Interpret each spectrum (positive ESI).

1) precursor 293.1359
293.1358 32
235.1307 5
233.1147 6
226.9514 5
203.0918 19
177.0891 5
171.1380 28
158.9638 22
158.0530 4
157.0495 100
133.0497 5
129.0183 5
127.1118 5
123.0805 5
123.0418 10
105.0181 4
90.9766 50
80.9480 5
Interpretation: Ion formula C14H22NaO5+; adduct and structure open. This ion alone may not settle the call. Confidence 0.91. Eluted at 3.0 min.
Peak formulas, by exact mass: m/z 105.0181 C3H5O4+ | m/z 123.0418 C5H8NaO2+ | m/z 123.0805 C8H11O+ | m/z 127.1118 C8H15O+ | m/z 129.0183 C5H5O4+ | m/z 133.0497 C5H9O4+ | m/z 157.0495 C7H9O4+ | m/z 171.1380 C10H19O2+ | m/z 177.0891 C9H14NaO2+ | m/z 203.0918 C9H15O5+ (C5H7Na lost) | m/z 233.1147 C12H18NaO3+ (C2H4O2 lost) | m/z 235.1307 C12H20NaO3+ (C2H2O2 lost) | m/z 293.1358 C14H22NaO5+ (precursor)

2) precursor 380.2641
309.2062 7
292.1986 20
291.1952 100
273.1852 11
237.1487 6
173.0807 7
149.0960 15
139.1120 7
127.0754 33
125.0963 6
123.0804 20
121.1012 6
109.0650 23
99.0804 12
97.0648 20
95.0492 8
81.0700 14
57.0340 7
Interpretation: C18H38NO7+; most likely C18H34O7 as [M+NH4]+. No structure assigned. Confidence 0.91. Eluted at 3.0 min.
Peak formulas, by exact mass: m/z 57.0340 C3H5O+ | m/z 81.0700 C6H9+ | m/z 95.0492 C6H7O+ | m/z 97.0648 C6H9O+ | m/z 99.0804 C6H11O+ | m/z 109.0650 C7H9O+ | m/z 121.1012 C9H13+ | m/z 123.0804 C8H11O+ | m/z 125.0963 C8H13O+ | m/z 127.0754 C7H11O2+ | m/z 139.1120 C9H15O+ | m/z 149.0960 C10H13O+ | m/z 173.0807 C8H13O4+ | m/z 291.1952 C18H27O3+ (H11NO4 lost) | m/z 309.2062 C18H29O4+ (H9NO3 lost)

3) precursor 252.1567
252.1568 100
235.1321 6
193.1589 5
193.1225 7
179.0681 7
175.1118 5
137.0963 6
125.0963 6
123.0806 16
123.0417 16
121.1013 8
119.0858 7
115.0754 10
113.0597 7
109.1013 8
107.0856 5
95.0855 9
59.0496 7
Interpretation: C12H23NNaO3+; most likely C12H23NO3 as [M+Na]+. No structure assigned. This ion alone may not settle the call. Confidence 0.90. Eluted at 3.5 min.
Peak formulas, by exact mass: m/z 59.0496 C3H7O+ | m/z 95.0855 C7H11+ | m/z 107.0856 C8H11+ | m/z 109.1013 C8H13+ | m/z 113.0597 C6H9O2+ | m/z 115.0754 C6H11O2+ | m/z 119.0858 C9H11+ | m/z 121.1013 C9H13+ | m/z 123.0417 C5H8NaO2+ | m/z 123.0806 C8H11O+ | m/z 125.0963 C8H13O+ | m/z 137.0963 C9H13O+ | m/z 175.1118 C12H15O+ (H8NNaO2 lost) | m/z 179.0681 C8H12NaO3+ (C4H11N lost) | m/z 193.1225 C12H17O2+ (H6NNaO lost) | m/z 252.1568 C12H23NNaO3+ (precursor)

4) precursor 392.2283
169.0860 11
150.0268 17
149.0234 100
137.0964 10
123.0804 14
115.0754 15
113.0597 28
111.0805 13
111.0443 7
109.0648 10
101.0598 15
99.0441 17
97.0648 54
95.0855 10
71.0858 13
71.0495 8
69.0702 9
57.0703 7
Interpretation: C18H34NO8+; most likely C18H30O8 as [M+NH4]+. No structure assigned. Confidence 0.97. Eluted at 3.5 min.
Peak formulas, by exact mass: m/z 57.0703 C4H9+ | m/z 69.0702 C5H9+ | m/z 71.0495 C4H7O+ | m/z 71.0858 C5H11+ | m/z 95.0855 C7H11+ | m/z 97.0648 C6H9O+ | m/z 99.0441 C5H7O2+ | m/z 101.0598 C5H9O2+ | m/z 109.0648 C7H9O+ | m/z 111.0443 C6H7O2+ | m/z 111.0805 C7H11O+ | m/z 113.0597 C6H9O2+ | m/z 115.0754 C6H11O2+ | m/z 123.0804 C8H11O+ | m/z 137.0964 C9H13O+ | m/z 149.0234 C8H5O3+ | m/z 169.0860 C9H13O3+

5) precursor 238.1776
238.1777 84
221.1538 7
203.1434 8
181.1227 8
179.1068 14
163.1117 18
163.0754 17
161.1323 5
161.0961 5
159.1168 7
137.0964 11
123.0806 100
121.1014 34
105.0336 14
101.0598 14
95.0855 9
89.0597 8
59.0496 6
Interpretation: Ion formula C12H25NNaO2+; adduct and structure open. This ion alone may not settle the call. Confidence 0.98. Eluted at 3.5 min.
Peak formulas, by exact mass: m/z 59.0496 C3H7O+ | m/z 95.0855 C7H11+ | m/z 101.0598 C5H9O2+ | m/z 121.1014 C9H13+ | m/z 123.0806 C8H11O+ | m/z 137.0964 C9H13O+ | m/z 161.1323 C12H17+ (H8NNaO2 lost) | m/z 238.1777 C12H25NNaO2+ (precursor)

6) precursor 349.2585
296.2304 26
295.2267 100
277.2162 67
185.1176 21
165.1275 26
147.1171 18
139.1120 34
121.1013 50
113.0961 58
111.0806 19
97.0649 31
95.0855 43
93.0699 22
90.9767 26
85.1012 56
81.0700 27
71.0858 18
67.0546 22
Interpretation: C18H37O6+; most likely C18H36O6 as [M+H]+. No structure assigned. Confidence 0.95. Eluted at 3.6 min.
Peak formulas, by exact mass: m/z 67.0546 C5H7+ | m/z 71.0858 C5H11+ | m/z 81.0700 C6H9+ | m/z 85.1012 C6H13+ | m/z 93.0699 C7H9+ | m/z 95.0855 C7H11+ | m/z 97.0649 C6H9O+ | m/z 111.0806 C7H11O+ | m/z 113.0961 C7H13O+ | m/z 121.1013 C9H13+ | m/z 139.1120 C9H15O+ | m/z 147.1171 C11H15+ | m/z 165.1275 C11H17O+ | m/z 185.1176 C10H17O3+ | m/z 277.2162 C18H29O2+ (H8O4 lost) | m/z 295.2267 C18H31O3+ (3 H2O lost)
Structure candidates for C18H36O6 [M+H]+, most likely first: 9,10,12,13-Tetrahydroxyoctadecanoic acid, CCCCCC(O)C(O)CC(O)C(O)CCCCCCCC(=O)O, p=34% | Tetrasclerol E, CCCC(O)C(O)CCC(O)C(O)CCCCCCCCC(=O)O, p=6% | none of these, p=60%

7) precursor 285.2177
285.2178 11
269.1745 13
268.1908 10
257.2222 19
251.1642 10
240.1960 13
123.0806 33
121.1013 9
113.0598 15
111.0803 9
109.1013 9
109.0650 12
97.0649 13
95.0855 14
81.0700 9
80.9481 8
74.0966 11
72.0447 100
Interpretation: Ion formula probably C15H29N2O3+. Confidence 0.69. Eluted at 3.6 min.
Peak formulas, by exact mass: m/z 72.0447 C3H6NO+ | m/z 74.0966 C4H12N+ | m/z 81.0700 C6H9+ | m/z 95.0855 C7H11+ | m/z 97.0649 C6H9O+ | m/z 109.0650 C7H9O+ | m/z 109.1013 C8H13+ | m/z 111.0803 C7H11O+ | m/z 113.0598 C6H9O2+ | m/z 121.1013 C9H13+ | m/z 123.0806 C8H11O+ | m/z 240.1960 C14H26NO2+ (CH3NO lost) | m/z 257.2222 C14H29N2O2+ (CO lost) | m/z 268.1908 C15H26NO3+ (NH3 lost) | m/z 285.2178 C15H29N2O3+ (precursor)

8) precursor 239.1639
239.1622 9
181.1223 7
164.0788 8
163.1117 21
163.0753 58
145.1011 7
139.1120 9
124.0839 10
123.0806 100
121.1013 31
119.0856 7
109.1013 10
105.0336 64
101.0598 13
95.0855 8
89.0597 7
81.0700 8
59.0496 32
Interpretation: Ion formula probably C14H23O3+. Confidence 0.59. Eluted at 3.7 min.
Peak formulas, by exact mass: m/z 59.0496 C3H7O+ | m/z 81.0700 C6H9+ | m/z 95.0855 C7H11+ | m/z 101.0598 C5H9O2+ | m/z 105.0336 C7H5O+ | m/z 109.1013 C8H13+ | m/z 119.0856 C9H11+ | m/z 121.1013 C9H13+ | m/z 123.0806 C8H11O+ | m/z 139.1120 C9H15O+ | m/z 145.1011 C11H13+ (C3H10O3 lost) | m/z 163.1117 C11H15O+ (C3H8O2 lost) | m/z 181.1223 C11H17O2+ (C3H6O lost) | m/z 239.1622 C14H23O3+ (precursor)

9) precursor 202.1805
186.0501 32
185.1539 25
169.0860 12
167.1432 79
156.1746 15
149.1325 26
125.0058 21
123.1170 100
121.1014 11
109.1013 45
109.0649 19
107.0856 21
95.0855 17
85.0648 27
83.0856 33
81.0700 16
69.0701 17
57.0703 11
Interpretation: C11H24NO2+; most likely C11H20O2 as [M+NH4]+. No structure assigned. Confidence 0.93. Eluted at 3.8 min.
Peak formulas, by exact mass: m/z 57.0703 C4H9+ | m/z 69.0701 C5H9+ | m/z 81.0700 C6H9+ | m/z 83.0856 C6H11+ | m/z 85.0648 C5H9O+ | m/z 95.0855 C7H11+ | m/z 107.0856 C8H11+ (C3H13NO2 lost) | m/z 109.0649 C7H9O+ (C4H15NO lost) | m/z 109.1013 C8H13+ (C3H11NO2 lost) | m/z 121.1014 C9H13+ (C2H11NO2 lost) | m/z 123.1170 C9H15+ (C2H9NO2 lost) | m/z 149.1325 C11H17+ (2 H2O + NH3 lost) | m/z 156.1746 C10H22N+ (CH2O2 lost) | m/z 167.1432 C11H19O+ (H2O + NH3 lost) | m/z 185.1539 C11H21O2+ (NH3 lost)
Structure candidates for C11H20O2 [M+NH4]+, most likely first: gamma-Undecalactone, CCCCCCCC1CCC(=O)O1, p=14% | 9-Methyldecano-4-lactone, CC(C)CCCCC1CCC(=O)O1, p=5% | 1-(2-hydroxy-2,6,6-trimethylcyclohexyl)ethanone, CC(=O)C1C(C)(C)CCCC1(C)O, p=4% | none of these, p=77%

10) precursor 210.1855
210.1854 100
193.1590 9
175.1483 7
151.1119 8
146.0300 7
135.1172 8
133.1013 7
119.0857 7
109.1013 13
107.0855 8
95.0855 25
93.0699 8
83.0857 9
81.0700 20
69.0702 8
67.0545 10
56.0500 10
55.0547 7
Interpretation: Ion formula C13H24NO+; adduct and structure open. Confidence 0.99. Eluted at 3.8 min.
Peak formulas, by exact mass: m/z 55.0547 C4H7+ | m/z 56.0500 C3H6N+ | m/z 67.0545 C5H7+ | m/z 69.0702 C5H9+ | m/z 81.0700 C6H9+ | m/z 83.0857 C6H11+ | m/z 93.0699 C7H9+ | m/z 95.0855 C7H11+ | m/z 107.0855 C8H11+ | m/z 109.1013 C8H13+ | m/z 133.1013 C10H13+ (C3H11NO lost) | m/z 135.1172 C10H15+ (C3H9NO lost) | m/z 151.1119 C10H15O+ (C3H9N lost) | m/z 175.1483 C13H19+ (H2O + NH3 lost) | m/z 193.1590 C13H21O+ (NH3 lost) | m/z 210.1854 C13H24NO+ (precursor)

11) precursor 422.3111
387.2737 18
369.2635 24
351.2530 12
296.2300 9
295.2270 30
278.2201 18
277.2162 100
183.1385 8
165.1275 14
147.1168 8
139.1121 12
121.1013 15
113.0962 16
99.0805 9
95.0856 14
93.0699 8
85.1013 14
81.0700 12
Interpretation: C21H44NO7+; most likely C21H40O7 as [M+NH4]+. No structure assigned. Confidence 0.97. Eluted at 3.9 min.
Peak formulas, by exact mass: m/z 81.0700 C6H9+ | m/z 85.1013 C6H13+ | m/z 93.0699 C7H9+ | m/z 95.0856 C7H11+ | m/z 99.0805 C6H11O+ | m/z 113.0962 C7H13O+ | m/z 121.1013 C9H13+ | m/z 139.1121 C9H15O+ | m/z 147.1168 C11H15+ | m/z 165.1275 C11H17O+ | m/z 183.1385 C11H19O2+ | m/z 277.2162 C18H29O2+ | m/z 295.2270 C18H31O3+ | m/z 351.2530 C21H35O4+ (H9NO3 lost) | m/z 369.2635 C21H37O5+ (2 H2O + NH3 lost) | m/z 387.2737 C21H39O6+ (H2O + NH3 lost)

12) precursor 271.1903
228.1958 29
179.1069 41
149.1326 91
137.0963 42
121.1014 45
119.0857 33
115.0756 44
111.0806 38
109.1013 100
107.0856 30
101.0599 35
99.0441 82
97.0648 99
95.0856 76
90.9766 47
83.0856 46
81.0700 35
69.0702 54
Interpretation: C15H27O4+; most likely C15H26O4 as [M+H]+. No structure assigned. Confidence 0.84. Eluted at 3.9 min.
Peak formulas, by exact mass: m/z 69.0702 C5H9+ | m/z 81.0700 C6H9+ | m/z 83.0856 C6H11+ | m/z 95.0856 C7H11+ | m/z 97.0648 C6H9O+ | m/z 99.0441 C5H7O2+ | m/z 101.0599 C5H9O2+ | m/z 107.0856 C8H11+ | m/z 109.1013 C8H13+ | m/z 111.0806 C7H11O+ | m/z 115.0756 C6H11O2+ | m/z 119.0857 C9H11+ | m/z 121.1014 C9H13+ | m/z 137.0963 C9H13O+ | m/z 149.1326 C11H17+

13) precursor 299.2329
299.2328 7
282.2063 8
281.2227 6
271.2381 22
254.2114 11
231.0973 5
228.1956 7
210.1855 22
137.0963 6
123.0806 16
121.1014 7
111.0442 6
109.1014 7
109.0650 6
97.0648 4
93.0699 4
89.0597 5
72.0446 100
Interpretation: Ion formula probably C16H31N2O3+. Confidence 0.77. Eluted at 3.9 min.
Peak formulas, by exact mass: m/z 72.0446 C3H6NO+ | m/z 97.0648 C6H9O+ | m/z 109.0650 C7H9O+ | m/z 109.1014 C8H13+ | m/z 111.0442 C6H7O2+ | m/z 121.1014 C9H13+ | m/z 123.0806 C8H11O+ | m/z 137.0963 C9H13O+ | m/z 210.1855 C13H24NO+ (C3H7NO2 lost) | m/z 228.1956 C13H26NO2+ (C3H5NO lost) | m/z 254.2114 C15H28NO2+ (CH3NO lost) | m/z 271.2381 C15H31N2O2+ (CO lost) | m/z 281.2227 C16H29N2O2+ (H2O lost) | m/z 282.2063 C16H28NO3+ (NH3 lost) | m/z 299.2328 C16H31N2O3+ (precursor)

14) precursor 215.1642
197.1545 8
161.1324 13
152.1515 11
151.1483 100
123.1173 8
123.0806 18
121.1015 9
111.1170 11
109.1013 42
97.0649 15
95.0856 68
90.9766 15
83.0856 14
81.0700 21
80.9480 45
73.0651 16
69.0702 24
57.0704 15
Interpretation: C12H23O3+; most likely C12H22O3 as [M+H]+. No structure assigned. Confidence 0.97. Eluted at 3.9 min.
Peak formulas, by exact mass: m/z 57.0704 C4H9+ | m/z 69.0702 C5H9+ | m/z 73.0651 C4H9O+ | m/z 81.0700 C6H9+ | m/z 83.0856 C6H11+ | m/z 95.0856 C7H11+ | m/z 97.0649 C6H9O+ | m/z 109.1013 C8H13+ | m/z 111.1170 C8H15+ | m/z 121.1015 C9H13+ (C3H10O3 lost) | m/z 123.1173 C9H15+ (C3H8O3 lost) | m/z 151.1483 C11H19+ (CH2O2 + H2O lost) | m/z 161.1324 C12H17+ (3 H2O lost) | m/z 197.1545 C12H21O2+ (H2O lost)

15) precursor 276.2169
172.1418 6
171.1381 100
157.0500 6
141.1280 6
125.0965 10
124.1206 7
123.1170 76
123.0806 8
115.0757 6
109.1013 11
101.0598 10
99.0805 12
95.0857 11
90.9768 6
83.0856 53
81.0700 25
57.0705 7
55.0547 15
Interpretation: C14H30NO4+; most likely C14H26O4 as [M+NH4]+. No structure assigned. Confidence 0.92. Eluted at 4.0 min.
Peak formulas, by exact mass: m/z 55.0547 C4H7+ | m/z 57.0705 C4H9+ | m/z 81.0700 C6H9+ | m/z 83.0856 C6H11+ | m/z 95.0857 C7H11+ | m/z 99.0805 C6H11O+ | m/z 101.0598 C5H9O2+ | m/z 109.1013 C8H13+ | m/z 115.0757 C6H11O2+ | m/z 123.0806 C8H11O+ | m/z 123.1170 C9H15+ | m/z 125.0965 C8H13O+ | m/z 141.1280 C9H17O+ | m/z 171.1381 C10H19O2+

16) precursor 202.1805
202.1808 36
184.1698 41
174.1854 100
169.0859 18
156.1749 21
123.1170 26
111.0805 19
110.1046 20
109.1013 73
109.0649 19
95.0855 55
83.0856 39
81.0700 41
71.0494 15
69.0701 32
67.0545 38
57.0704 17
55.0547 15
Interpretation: Ion formula C11H24NO2+; adduct and structure open. Confidence 1.00. Eluted at 4.1 min.
Peak formulas, by exact mass: m/z 55.0547 C4H7+ | m/z 57.0704 C4H9+ | m/z 67.0545 C5H7+ | m/z 69.0701 C5H9+ | m/z 71.0494 C4H7O+ | m/z 81.0700 C6H9+ | m/z 83.0856 C6H11+ | m/z 95.0855 C7H11+ | m/z 109.0649 C7H9O+ (C4H15NO lost) | m/z 109.1013 C8H13+ (C3H11NO2 lost) | m/z 111.0805 C7H11O+ (C4H13NO lost) | m/z 123.1170 C9H15+ (C2H9NO2 lost) | m/z 156.1749 C10H22N+ (CH2O2 lost) | m/z 174.1854 C10H24NO+ (CO lost) | m/z 184.1698 C11H22NO+ (H2O lost) | m/z 202.1808 C11H24NO2+ (precursor)

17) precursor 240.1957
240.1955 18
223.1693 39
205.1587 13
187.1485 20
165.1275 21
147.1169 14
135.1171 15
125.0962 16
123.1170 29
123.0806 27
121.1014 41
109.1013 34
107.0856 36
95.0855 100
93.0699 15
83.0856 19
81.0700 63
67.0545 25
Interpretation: Ion formula C14H26NO2+; adduct and structure open. Confidence 0.99. Eluted at 4.2 min.
Peak formulas, by exact mass: m/z 67.0545 C5H7+ | m/z 81.0700 C6H9+ | m/z 83.0856 C6H11+ | m/z 93.0699 C7H9+ | m/z 95.0855 C7H11+ | m/z 107.0856 C8H11+ | m/z 109.1013 C8H13+ | m/z 121.1014 C9H13+ | m/z 123.0806 C8H11O+ | m/z 123.1170 C9H15+ | m/z 125.0962 C8H13O+ | m/z 135.1171 C10H15+ | m/z 147.1169 C11H15+ (C3H11NO2 lost) | m/z 165.1275 C11H17O+ (C3H9NO lost) | m/z 187.1485 C14H19+ (2 H2O + NH3 lost) | m/z 205.1587 C14H21O+ (H2O + NH3 lost) | m/z 223.1693 C14H23O2+ (NH3 lost) | m/z 240.1955 C14H26NO2+ (precursor)

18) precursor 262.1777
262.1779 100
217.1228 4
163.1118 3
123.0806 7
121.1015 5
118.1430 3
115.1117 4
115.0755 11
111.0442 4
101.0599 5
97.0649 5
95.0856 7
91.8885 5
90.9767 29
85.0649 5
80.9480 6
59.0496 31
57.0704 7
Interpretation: Ion formula C14H25NNaO2+; adduct and structure open. This ion alone may not settle the call. Confidence 0.97. Eluted at 4.3 min.
Peak formulas, by exact mass: m/z 57.0704 C4H9+ | m/z 59.0496 C3H7O+ | m/z 85.0649 C5H9O+ | m/z 95.0856 C7H11+ | m/z 97.0649 C6H9O+ | m/z 101.0599 C5H9O2+ | m/z 111.0442 C6H7O2+ | m/z 115.0755 C6H11O2+ | m/z 115.1117 C7H15O+ | m/z 121.1015 C9H13+ | m/z 123.0806 C8H11O+ | m/z 163.1118 C11H15O+ (C3H10NNaO lost) | m/z 262.1779 C14H25NNaO2+ (precursor)

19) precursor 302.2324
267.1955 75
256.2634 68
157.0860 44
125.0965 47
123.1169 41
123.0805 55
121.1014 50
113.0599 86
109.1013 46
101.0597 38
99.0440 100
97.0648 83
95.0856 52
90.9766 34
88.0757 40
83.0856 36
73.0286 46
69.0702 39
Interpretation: Ion formula C16H32NO4+; adduct and structure open. Confidence 0.97. Eluted at 4.3 min.
Peak formulas, by exact mass: m/z 69.0702 C5H9+ | m/z 73.0286 C3H5O2+ | m/z 83.0856 C6H11+ | m/z 95.0856 C7H11+ | m/z 97.0648 C6H9O+ | m/z 99.0440 C5H7O2+ | m/z 101.0597 C5H9O2+ | m/z 109.1013 C8H13+ | m/z 113.0599 C6H9O2+ | m/z 121.1014 C9H13+ | m/z 123.0805 C8H11O+ | m/z 123.1169 C9H15+ | m/z 125.0965 C8H13O+ | m/z 157.0860 C8H13O3+ | m/z 267.1955 C16H27O3+ (H2O + NH3 lost)

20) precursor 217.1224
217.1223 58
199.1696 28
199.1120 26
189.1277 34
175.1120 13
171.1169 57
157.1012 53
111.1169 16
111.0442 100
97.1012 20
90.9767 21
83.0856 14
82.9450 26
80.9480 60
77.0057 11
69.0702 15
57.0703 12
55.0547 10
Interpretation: Ion formula C14H17O2+; adduct and structure open. Confidence 0.99. Eluted at 4.3 min.
Peak formulas, by exact mass: m/z 55.0547 C4H7+ | m/z 57.0703 C4H9+ | m/z 69.0702 C5H9+ | m/z 83.0856 C6H11+ | m/z 97.1012 C7H13+ | m/z 111.0442 C6H7O2+ | m/z 157.1012 C12H13+ (C2H4O2 lost) | m/z 171.1169 C13H15+ (CH2O2 lost) | m/z 175.1120 C12H15O+ (C2H2O lost) | m/z 189.1277 C13H17O+ (CO lost) | m/z 199.1120 C14H15O+ (H2O lost) | m/z 217.1223 C14H17O2+ (precursor)

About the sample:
Sample: blank injection
